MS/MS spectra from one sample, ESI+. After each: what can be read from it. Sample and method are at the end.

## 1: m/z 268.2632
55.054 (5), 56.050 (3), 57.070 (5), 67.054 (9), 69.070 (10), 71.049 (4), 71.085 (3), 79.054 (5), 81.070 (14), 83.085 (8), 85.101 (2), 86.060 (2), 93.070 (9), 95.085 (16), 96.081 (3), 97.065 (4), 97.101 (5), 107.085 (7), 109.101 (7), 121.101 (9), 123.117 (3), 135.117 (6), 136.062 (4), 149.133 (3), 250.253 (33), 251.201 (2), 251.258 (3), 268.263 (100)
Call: Ion formula C17H34NO+; adduct and structure open. (p = 1.00). tR 307 s.
Fragment ions: 268.263 precursor; 250.253 C17H32N+; 135.117 C10H15+; 123.117 C9H15+; 109.101 C8H13+; 107.085 C8H11+; 97.101 C7H13+; 97.065 C6H9O+; 96.081 C6H10N+; 95.085 C7H11+; 93.070 C7H9+; 86.060 C4H8NO+; 85.101 C6H13+; 83.085 C6H11+; 81.070 C6H9+; 79.054 C6H7+; 71.085 C5H11+; 71.049 C4H7O+; 69.070 C5H9+; 67.054 C5H7+; 57.070 C4H9+; 56.050 C3H6N+; 55.054 C4H7+

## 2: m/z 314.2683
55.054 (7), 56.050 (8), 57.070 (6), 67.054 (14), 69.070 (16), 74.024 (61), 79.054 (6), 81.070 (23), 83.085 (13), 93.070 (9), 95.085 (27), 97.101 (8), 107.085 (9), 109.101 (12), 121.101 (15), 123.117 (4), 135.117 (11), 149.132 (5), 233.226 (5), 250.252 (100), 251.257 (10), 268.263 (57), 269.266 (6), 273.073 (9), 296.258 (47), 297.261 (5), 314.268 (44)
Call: Ion formula C18H36NO3+; adduct and structure open. (p = 1.00). tR 291 s.
Fragment ions: 314.268 precursor; 296.258 C18H34NO2+; 268.263 C17H34NO+; 250.252 C17H32N+; 233.226 C17H29+; 149.132 C11H17+; 135.117 C10H15+; 123.117 C9H15+; 109.101 C8H13+; 107.085 C8H11+; 97.101 C7H13+; 95.085 C7H11+; 93.070 C7H9+; 83.085 C6H11+; 81.070 C6H9+; 79.054 C6H7+; 74.024 C2H4NO2+; 69.070 C5H9+; 67.054 C5H7+; 57.070 C4H9+; 56.050 C3H6N+; 55.054 C4H7+

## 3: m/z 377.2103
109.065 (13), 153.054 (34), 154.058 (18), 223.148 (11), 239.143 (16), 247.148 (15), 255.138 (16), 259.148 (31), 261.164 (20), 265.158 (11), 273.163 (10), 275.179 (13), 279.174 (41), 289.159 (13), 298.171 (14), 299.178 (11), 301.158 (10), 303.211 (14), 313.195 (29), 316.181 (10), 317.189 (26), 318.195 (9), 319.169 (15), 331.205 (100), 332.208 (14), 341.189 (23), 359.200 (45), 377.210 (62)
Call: Ion formula C25H29O3+; adduct and structure open. (p = 0.99). tR 307 s.
Fragment ions: 377.210 precursor; 359.200 C25H27O2+; 341.189 C25H25O+; 331.205 C24H27O+; 319.169 C22H23O2+; 317.189 C23H25O+; 313.195 C24H25+; 303.211 C23H27+; 301.158 C22H21O+; 298.171 C23H22+•; 289.159 C21H21O+; 279.174 C20H23O+; 275.179 C21H23+; 273.163 C21H21+; 265.158 C19H21O+; 261.164 C20H21+; 259.148 C20H19+; 255.138 C17H19O2+; 247.148 C19H19+; 239.143 C17H19O+; 223.148 C17H19+; 153.054 C8H9O3+; 109.065 C7H9O+

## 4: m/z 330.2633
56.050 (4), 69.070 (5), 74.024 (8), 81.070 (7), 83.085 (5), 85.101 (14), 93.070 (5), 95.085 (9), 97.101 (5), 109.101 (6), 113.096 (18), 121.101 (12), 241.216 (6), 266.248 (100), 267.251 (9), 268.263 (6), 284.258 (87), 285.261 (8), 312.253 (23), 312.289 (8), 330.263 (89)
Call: Likely formula C18H35NO4 ([M+H]+, ion C18H36NO4+). (p = 0.97). tR 309 s.
Fragment ions: 330.263 precursor; 312.253 C18H34NO3+; 284.258 C17H34NO2+; 268.263 C17H34NO+; 266.248 C17H32NO+; 241.216 C15H29O2+; 113.096 C7H13O+; 109.101 C8H13+; 97.101 C7H13+; 95.085 C7H11+; 93.070 C7H9+; 85.101 C6H13+; 83.085 C6H11+; 81.070 C6H9+; 74.024 C2H4NO2+; 69.070 C5H9+; 56.050 C3H6N+
Candidates for C18H35NO4 [M+H]+, with the chance of each: 2-aminooctadecanedioic acid, NC(CCCCCCCCCCCCCCCC(=O)O)C(=O)O, p=0.19; other, p=0.81

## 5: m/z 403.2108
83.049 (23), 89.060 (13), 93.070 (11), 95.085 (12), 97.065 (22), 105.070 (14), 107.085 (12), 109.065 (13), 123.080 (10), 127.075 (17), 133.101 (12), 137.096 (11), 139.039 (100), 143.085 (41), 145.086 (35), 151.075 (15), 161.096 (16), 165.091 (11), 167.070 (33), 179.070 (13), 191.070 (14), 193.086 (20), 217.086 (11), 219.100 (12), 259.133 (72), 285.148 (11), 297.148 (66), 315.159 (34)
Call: Level 2: Citreoviridin | C23H30O6 | [M+H]+ | c1(C)c(OC)cc(=O)oc1C=CC=CC=CC(C)=CC1(C)OC(C)C(C)(O)C1O Alternative with the same formula: Citreoviridin 1b (COc1cc(C=CC=CC=CC(C)=CC2(C)OC(C)C(C)(O)C2O)oc(=O)c1C). Class: Pyrans. tR 306 s.
Fragment ions: 315.159 C19H23O4+; 297.148 C19H21O3+; 285.148 C18H21O3+; 259.133 C16H19O3+; 217.086 C13H13O3+; 193.086 C11H13O3+; 191.070 C11H11O3+; 179.070 C10H11O3+; 167.070 C9H11O3+; 165.091 C10H13O2+; 161.096 C11H13O+; 151.075 C9H11O2+; 145.086 C7H13O3+; 143.085 C11H11+; 139.039 C7H7O3+; 137.096 C9H13O+; 133.101 C10H13+; 127.075 C7H11O2+; 123.080 C8H11O+; 109.065 C7H9O+; 107.085 C8H11+; 105.070 C8H9+; 97.065 C6H9O+; 95.085 C7H11+; 93.070 C7H9+; 83.049 C5H7O+

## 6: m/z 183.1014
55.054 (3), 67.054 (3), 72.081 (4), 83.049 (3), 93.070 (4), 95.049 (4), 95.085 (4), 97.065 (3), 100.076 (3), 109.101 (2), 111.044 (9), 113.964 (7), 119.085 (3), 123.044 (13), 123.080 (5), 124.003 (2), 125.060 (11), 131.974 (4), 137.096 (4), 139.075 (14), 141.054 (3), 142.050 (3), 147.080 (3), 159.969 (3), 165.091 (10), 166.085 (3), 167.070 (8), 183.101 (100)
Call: Likely formula C10H14O3 ([M+H]+, ion C10H15O3+). (p = 0.87). tR 302 s.
Fragment ions: 183.101 precursor; 167.070 C9H11O3+; 165.091 C10H13O2+; 147.080 C10H11O+; 141.054 C7H9O3+; 139.075 C8H11O2+; 137.096 C9H13O+; 125.060 C7H9O2+; 123.080 C8H11O+; 123.044 C7H7O2+; 119.085 C9H11+; 111.044 C6H7O2+; 109.101 C8H13+; 97.065 C6H9O+; 95.085 C7H11+; 95.049 C6H7O+; 93.070 C7H9+; 83.049 C5H7O+; 67.054 C5H7+; 55.054 C4H7+

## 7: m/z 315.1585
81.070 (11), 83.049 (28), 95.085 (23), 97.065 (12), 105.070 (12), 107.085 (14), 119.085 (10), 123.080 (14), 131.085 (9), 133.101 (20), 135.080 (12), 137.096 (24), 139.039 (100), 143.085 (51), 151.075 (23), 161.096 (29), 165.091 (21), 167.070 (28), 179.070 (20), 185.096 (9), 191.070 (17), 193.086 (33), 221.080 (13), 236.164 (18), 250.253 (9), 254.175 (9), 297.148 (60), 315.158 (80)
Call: Ion formula C19H23O4+; adduct and structure open. (p = 0.99). tR 307 s.
Fragment ions: 315.158 precursor; 297.148 C19H21O3+; 221.080 C12H13O4+; 193.086 C11H13O3+; 191.070 C11H11O3+; 185.096 C13H13O+; 179.070 C10H11O3+; 167.070 C9H11O3+; 165.091 C10H13O2+; 161.096 C11H13O+; 151.075 C9H11O2+; 143.085 C11H11+; 139.039 C7H7O3+; 137.096 C9H13O+; 135.080 C9H11O+; 133.101 C10H13+; 131.085 C10H11+; 123.080 C8H11O+; 119.085 C9H11+; 107.085 C8H11+; 105.070 C8H9+; 97.065 C6H9O+; 95.085 C7H11+; 83.049 C5H7O+; 81.070 C6H9+

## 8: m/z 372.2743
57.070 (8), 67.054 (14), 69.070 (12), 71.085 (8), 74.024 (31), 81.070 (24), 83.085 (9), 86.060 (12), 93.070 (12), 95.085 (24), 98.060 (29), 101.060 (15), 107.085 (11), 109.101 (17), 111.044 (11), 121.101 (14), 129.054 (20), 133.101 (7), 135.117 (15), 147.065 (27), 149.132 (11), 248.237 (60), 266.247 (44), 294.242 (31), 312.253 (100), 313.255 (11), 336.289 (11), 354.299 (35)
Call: Ion formula C20H38NO5+; adduct and structure open. Class: Carboxylic acids and derivatives. (p = 0.99). tR 315 s.
Fragment ions: 312.253 C18H34NO3+; 294.242 C18H32NO2+; 266.247 C17H32NO+; 248.237 C17H30N+; 149.132 C11H17+; 147.065 C6H11O4+; 135.117 C10H15+; 133.101 C10H13+; 129.054 C6H9O3+; 111.044 C6H7O2+; 109.101 C8H13+; 107.085 C8H11+; 101.060 C5H9O2+; 98.060 C5H8NO+; 95.085 C7H11+; 93.070 C7H9+; 86.060 C4H8NO+; 83.085 C6H11+; 81.070 C6H9+; 74.024 C2H4NO2+; 71.085 C5H11+; 69.070 C5H9+; 67.054 C5H7+; 57.070 C4H9+

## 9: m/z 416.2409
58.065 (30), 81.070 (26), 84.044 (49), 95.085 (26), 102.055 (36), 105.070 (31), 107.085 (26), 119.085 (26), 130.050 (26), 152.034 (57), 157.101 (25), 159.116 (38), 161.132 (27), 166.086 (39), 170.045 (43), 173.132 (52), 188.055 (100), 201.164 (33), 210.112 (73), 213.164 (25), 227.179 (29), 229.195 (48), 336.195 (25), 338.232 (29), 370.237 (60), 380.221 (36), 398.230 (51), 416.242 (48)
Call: Likely formula C24H33NO5 ([M+H]+, ion C24H34NO5+). (p = 0.95). tR 305 s.
Fragment ions: 416.242 precursor; 380.221 C24H30NO3+; 370.237 C23H32NO3+; 336.195 C22H26NO2+; 229.195 C17H25+; 227.179 C17H23+; 213.164 C16H21+; 210.112 C11H16NO3+; 201.164 C15H21+; 188.055 C7H10NO5+; 173.132 C13H17+; 170.045 C7H8NO4+; 166.086 C9H12NO2+; 161.132 C12H17+; 159.116 C12H15+; 157.101 C12H13+; 152.034 C7H6NO3+; 130.050 C5H8NO3+; 119.085 C9H11+; 107.085 C8H11+; 105.070 C8H9+; 102.055 C4H8NO2+; 95.085 C7H11+; 84.044 C4H6NO+; 81.070 C6H9+; 58.065 C3H8N+

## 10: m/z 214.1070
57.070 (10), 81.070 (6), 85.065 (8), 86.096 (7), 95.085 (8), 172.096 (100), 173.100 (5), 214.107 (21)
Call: Ion formula C10H16NO4+; adduct and structure open. (p = 1.00). tR 305 s.
Fragment ions: 214.107 precursor; 172.096 C8H14NO3+; 95.085 C7H11+; 86.096 C5H12N+; 85.065 C5H9O+; 81.070 C6H9+; 57.070 C4H9+

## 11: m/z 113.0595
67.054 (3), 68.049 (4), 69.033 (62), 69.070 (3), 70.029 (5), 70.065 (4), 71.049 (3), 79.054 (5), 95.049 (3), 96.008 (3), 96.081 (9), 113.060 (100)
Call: Ion formula C6H9O2+; adduct and structure open. Possibly formed in the source. (p = 1.00). tR 298 s.
Fragment ions: 113.060 precursor; 95.049 C6H7O+; 71.049 C4H7O+; 69.070 C5H9+; 69.033 C4H5O+; 67.054 C5H7+

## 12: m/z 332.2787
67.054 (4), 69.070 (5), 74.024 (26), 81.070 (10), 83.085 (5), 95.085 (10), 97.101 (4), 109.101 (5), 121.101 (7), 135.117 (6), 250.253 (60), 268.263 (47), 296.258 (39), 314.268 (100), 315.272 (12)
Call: Ion formula C18H38NO4+; adduct and structure open. Class: Fatty Acyls. (p = 1.00). tR 293 s.
Fragment ions: 314.268 C18H36NO3+; 296.258 C18H34NO2+; 268.263 C17H34NO+; 250.253 C17H32N+; 135.117 C10H15+; 109.101 C8H13+; 97.101 C7H13+; 95.085 C7H11+; 83.085 C6H11+; 81.070 C6H9+; 74.024 C2H4NO2+; 69.070 C5H9+; 67.054 C5H7+

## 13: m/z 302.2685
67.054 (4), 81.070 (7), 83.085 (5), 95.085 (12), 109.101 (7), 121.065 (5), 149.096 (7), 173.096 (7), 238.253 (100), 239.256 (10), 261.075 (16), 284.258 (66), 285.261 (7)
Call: Likely formula C17H35NO3 ([M+H]+, ion C17H36NO3+). (p = 0.90). tR 292 s.
Fragment ions: 284.258 C17H34NO2+; 238.253 C16H32N+; 149.096 C10H13O+; 121.065 C8H9O+; 109.101 C8H13+; 95.085 C7H11+; 83.085 C6H11+; 81.070 C6H9+; 67.054 C5H7+

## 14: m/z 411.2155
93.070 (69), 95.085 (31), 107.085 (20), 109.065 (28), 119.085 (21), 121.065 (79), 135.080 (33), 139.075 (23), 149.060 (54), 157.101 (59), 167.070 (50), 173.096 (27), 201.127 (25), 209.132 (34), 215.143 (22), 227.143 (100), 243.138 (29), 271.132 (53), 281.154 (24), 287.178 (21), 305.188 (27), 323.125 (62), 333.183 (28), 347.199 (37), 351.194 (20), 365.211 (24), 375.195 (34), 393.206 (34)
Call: Ion formula C25H31O5+; adduct and structure open. (p = 1.00). tR 296 s.
Fragment ions: 393.206 C25H29O4+; 375.195 C25H27O3+; 365.211 C24H29O3+; 351.194 C23H27O3+; 347.199 C24H27O2+; 333.183 C23H25O2+; 287.178 C22H23+; 281.154 C19H21O2+; 271.132 C17H19O3+; 243.138 C16H19O2+; 227.143 C16H19O+; 215.143 C15H19O+; 209.132 C16H17+; 201.127 C14H17O+; 173.096 C12H13O+; 167.070 C9H11O3+; 157.101 C12H13+; 149.060 C9H9O2+; 139.075 C8H11O2+; 135.080 C9H11O+; 121.065 C8H9O+; 119.085 C9H11+; 109.065 C7H9O+; 107.085 C8H11+; 95.085 C7H11+; 93.070 C7H9+

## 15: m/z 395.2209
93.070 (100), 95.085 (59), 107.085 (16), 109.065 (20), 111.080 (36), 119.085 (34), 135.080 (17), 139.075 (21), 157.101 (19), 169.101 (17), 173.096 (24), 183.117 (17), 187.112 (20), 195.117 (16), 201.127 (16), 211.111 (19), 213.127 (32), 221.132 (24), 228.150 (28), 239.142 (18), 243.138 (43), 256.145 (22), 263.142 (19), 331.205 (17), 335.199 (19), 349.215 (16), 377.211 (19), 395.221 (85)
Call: Ion formula C25H31O4+; adduct and structure open. (p = 1.00). tR 308 s.
Fragment ions: 395.221 precursor; 377.211 C25H29O3+; 349.215 C24H29O2+; 335.199 C23H27O2+; 331.205 C24H27O+; 263.142 C19H19O+; 256.145 C17H20O2+•; 243.138 C16H19O2+; 239.142 C17H19O+; 228.150 C16H20O+•; 221.132 C17H17+; 213.127 C15H17O+; 211.111 C15H15O+; 201.127 C14H17O+; 195.117 C15H15+; 187.112 C13H15O+; 183.117 C14H15+; 173.096 C12H13O+; 169.101 C13H13+; 157.101 C12H13+; 139.075 C8H11O2+; 135.080 C9H11O+; 119.085 C9H11+; 111.080 C7H11O+; 109.065 C7H9O+; 107.085 C8H11+; 95.085 C7H11+; 93.070 C7H9+

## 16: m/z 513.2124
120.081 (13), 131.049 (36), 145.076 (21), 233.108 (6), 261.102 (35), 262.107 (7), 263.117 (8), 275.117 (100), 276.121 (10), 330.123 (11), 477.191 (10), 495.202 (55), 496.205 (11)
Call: Likely formula C29H28N4O5 ([M+H]+, ion C29H29N4O5+). Class: Carboxylic acids and derivatives. (p = 0.99). tR 300 s.
Fragment ions: 495.202 C29H27N4O4+; 477.191 C29H25N4O3+; 330.123 C20H16N3O2+; 275.117 C18H15N2O+; 263.117 C17H15N2O+; 261.102 C17H13N2O+; 233.108 C16H13N2+; 145.076 C9H9N2+; 131.049 C9H7O+; 120.081 C8H10N+

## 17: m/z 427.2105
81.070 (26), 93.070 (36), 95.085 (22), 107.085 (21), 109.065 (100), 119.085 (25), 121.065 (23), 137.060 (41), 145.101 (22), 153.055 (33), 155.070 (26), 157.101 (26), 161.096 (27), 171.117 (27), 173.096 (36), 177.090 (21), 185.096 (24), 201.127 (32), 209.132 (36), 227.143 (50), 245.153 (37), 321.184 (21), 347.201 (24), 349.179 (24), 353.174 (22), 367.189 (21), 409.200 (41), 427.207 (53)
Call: Not annotated. tR 305 s.

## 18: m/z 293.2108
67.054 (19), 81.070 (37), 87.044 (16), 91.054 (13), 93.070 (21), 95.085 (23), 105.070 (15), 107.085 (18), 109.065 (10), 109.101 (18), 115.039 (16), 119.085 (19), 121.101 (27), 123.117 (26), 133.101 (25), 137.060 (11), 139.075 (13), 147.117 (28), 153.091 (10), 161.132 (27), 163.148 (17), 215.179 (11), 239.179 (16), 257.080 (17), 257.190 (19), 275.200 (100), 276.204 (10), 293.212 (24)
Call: Ion formula C18H29O3+; adduct and structure open. (p = 1.00). tR 302 s.
Fragment ions: 293.212 precursor; 275.200 C18H27O2+; 257.190 C18H25O+; 239.179 C18H23+; 215.179 C16H23+; 163.148 C12H19+; 161.132 C12H17+; 153.091 C9H13O2+; 147.117 C11H15+; 139.075 C8H11O2+; 137.060 C8H9O2+; 133.101 C10H13+; 123.117 C9H15+; 119.085 C9H11+; 115.039 C5H7O3+; 109.101 C8H13+; 109.065 C7H9O+; 107.085 C8H11+; 105.070 C8H9+; 95.085 C7H11+; 93.070 C7H9+; 91.054 C7H7+; 87.044 C4H7O2+; 81.070 C6H9+; 67.054 C5H7+

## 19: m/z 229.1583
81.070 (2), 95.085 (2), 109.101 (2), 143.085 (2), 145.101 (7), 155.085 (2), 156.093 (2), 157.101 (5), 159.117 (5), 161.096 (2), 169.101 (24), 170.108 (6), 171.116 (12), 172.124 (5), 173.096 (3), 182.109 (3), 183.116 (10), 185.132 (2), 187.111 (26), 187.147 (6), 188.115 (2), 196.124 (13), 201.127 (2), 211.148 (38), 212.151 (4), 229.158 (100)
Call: Ion formula C16H21O+; adduct and structure open. (p = 1.00). tR 304 s.
Fragment ions: 229.158 precursor; 211.148 C16H19+; 201.127 C14H17O+; 196.124 C15H16+•; 187.147 C14H19+; 187.111 C13H15O+; 185.132 C14H17+; 183.116 C14H15+; 173.096 C12H13O+; 172.124 C13H16+•; 171.116 C13H15+; 170.108 C13H14+•; 169.101 C13H13+; 161.096 C11H13O+; 159.117 C12H15+; 157.101 C12H13+; 155.085 C12H11+; 145.101 C11H13+; 143.085 C11H11+; 109.101 C8H13+; 95.085 C7H11+; 81.070 C6H9+

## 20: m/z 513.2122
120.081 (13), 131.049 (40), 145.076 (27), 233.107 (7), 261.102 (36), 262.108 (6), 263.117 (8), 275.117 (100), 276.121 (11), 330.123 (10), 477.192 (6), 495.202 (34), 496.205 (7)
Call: Likely formula C29H28N4O5 ([M+H]+, ion C29H29N4O5+). Class: Carboxylic acids and derivatives. (p = 0.99). tR 311 s.
Fragment ions: 495.202 C29H27N4O4+; 477.192 C29H25N4O3+; 330.123 C20H16N3O2+; 275.117 C18H15N2O+; 263.117 C17H15N2O+; 261.102 C17H13N2O+; 233.107 C16H13N2+; 145.076 C9H9N2+; 131.049 C9H7O+; 120.081 C8H10N+

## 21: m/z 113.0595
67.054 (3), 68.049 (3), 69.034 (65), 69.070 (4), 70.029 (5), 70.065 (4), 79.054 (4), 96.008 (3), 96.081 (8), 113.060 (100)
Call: Ion formula C6H9O2+; adduct and structure open. (p = 1.00). tR 309 s.
Fragment ions: 113.060 precursor; 69.070 C5H9+; 69.034 C4H5O+; 67.054 C5H7+
Candidates for C6H10O3 [M+H-H2O]+, with the chance of each: (Hydroxyethyl)methacrylate, C=C(C)C(=O)OCCO, p=0.39; other, p=0.61

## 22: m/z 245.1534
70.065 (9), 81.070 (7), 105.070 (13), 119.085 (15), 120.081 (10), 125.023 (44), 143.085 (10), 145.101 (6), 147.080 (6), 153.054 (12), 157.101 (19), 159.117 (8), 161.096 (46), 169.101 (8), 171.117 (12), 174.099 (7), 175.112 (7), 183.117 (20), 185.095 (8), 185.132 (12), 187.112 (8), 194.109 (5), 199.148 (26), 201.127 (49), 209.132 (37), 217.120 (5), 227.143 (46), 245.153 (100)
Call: Level 4: C16H21O2+. tR 294 s.
Fragment ions: 245.153 precursor; 227.143 C16H19O+; 209.132 C16H17+; 201.127 C14H17O+; 199.148 C15H19+; 194.109 C15H14+•; 187.112 C13H15O+; 185.132 C14H17+; 185.095 C13H13O+; 183.117 C14H15+; 175.112 C12H15O+; 171.117 C13H15+; 169.101 C13H13+; 161.096 C11H13O+; 159.117 C12H15+; 157.101 C12H13+; 147.080 C10H11O+; 145.101 C11H13+; 143.085 C11H11+; 119.085 C9H11+; 105.070 C8H9+; 81.070 C6H9+

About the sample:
Source: Alternaria
Instrument: Q Exactive
Preparation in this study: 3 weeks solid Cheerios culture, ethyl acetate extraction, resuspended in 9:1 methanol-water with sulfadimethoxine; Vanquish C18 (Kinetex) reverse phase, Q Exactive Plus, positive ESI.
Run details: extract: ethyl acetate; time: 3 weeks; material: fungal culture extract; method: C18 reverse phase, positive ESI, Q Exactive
Project: Chemical and Genetic Fungal Diversity
